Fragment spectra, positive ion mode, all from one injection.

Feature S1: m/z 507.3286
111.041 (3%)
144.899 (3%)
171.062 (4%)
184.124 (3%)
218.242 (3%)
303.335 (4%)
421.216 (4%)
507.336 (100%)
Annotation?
No confident match or formula. Elutes at 340 s.

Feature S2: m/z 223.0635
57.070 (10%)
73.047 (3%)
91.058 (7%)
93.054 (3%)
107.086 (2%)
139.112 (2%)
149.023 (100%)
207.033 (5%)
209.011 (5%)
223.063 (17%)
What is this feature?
Unknown. Elutes at 338 s.

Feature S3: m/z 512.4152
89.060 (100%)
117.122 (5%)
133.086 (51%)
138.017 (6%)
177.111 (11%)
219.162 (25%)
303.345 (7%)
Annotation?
Ion formula C26H58NO8+; adduct and structure open. Confidence 0.99. Elutes at 341 s.

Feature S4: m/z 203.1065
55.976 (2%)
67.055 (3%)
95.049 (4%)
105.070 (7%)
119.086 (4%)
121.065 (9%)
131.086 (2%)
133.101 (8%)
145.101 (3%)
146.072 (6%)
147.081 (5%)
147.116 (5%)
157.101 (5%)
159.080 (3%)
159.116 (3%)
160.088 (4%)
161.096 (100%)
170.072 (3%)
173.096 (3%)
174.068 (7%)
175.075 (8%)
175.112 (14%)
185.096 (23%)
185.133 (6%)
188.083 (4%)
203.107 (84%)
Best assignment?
Ion formula C13H15O2+; adduct and structure open. Confidence 0.97. Elutes at 334 s.

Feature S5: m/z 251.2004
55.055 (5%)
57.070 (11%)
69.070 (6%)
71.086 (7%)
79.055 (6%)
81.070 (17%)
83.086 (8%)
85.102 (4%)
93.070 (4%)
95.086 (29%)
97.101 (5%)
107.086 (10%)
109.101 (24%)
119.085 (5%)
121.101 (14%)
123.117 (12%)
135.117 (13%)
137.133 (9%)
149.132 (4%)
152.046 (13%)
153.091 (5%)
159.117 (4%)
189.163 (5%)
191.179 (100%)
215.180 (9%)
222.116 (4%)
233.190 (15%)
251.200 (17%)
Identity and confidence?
C16H26O2, seen as [M+H]+. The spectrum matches Sclareolide, C1CCC(C)(C)C2CCC3(C)OC(=O)CC3C12C (MSI level 2). No standard was run, so an isomer is possible. Elutes at 334 s.

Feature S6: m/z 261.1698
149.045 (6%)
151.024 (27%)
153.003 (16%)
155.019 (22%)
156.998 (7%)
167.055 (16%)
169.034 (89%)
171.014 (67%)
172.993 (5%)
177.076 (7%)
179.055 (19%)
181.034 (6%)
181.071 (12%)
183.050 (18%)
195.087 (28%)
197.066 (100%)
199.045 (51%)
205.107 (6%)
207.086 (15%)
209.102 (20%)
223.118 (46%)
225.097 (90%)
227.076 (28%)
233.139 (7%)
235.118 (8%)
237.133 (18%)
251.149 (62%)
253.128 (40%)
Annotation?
No confident match or formula. Elutes at 334 s.

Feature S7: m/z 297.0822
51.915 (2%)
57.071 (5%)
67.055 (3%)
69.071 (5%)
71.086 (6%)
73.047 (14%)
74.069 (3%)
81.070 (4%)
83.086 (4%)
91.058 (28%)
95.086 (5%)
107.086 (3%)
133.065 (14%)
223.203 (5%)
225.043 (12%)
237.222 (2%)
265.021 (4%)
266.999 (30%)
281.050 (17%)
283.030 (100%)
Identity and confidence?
Unassigned. Elutes at 338 s.

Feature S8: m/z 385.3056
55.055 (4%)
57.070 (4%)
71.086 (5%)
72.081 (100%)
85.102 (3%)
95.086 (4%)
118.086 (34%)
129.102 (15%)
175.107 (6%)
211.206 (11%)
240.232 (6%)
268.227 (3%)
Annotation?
C21H41N2O4+; most likely C21H40N2O4 as [M+H]+. No structure assigned. Confidence 0.99. Elutes at 339 s.
Chance of each structure for C21H40N2O4 [M+H]+: CCCCCCCCCCCCCC(=O)NCC(=O)NC(C(=O)O)C(C)C (in silico), p=0.17; not listed, p=0.83

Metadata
Source: Pseudomonas donghuensis
Instrument: Q Exactive HF
Strain: SVBP6
Study: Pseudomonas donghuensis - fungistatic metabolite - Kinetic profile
Tags: Natural compounds, rhizobacteria, Membrane protein
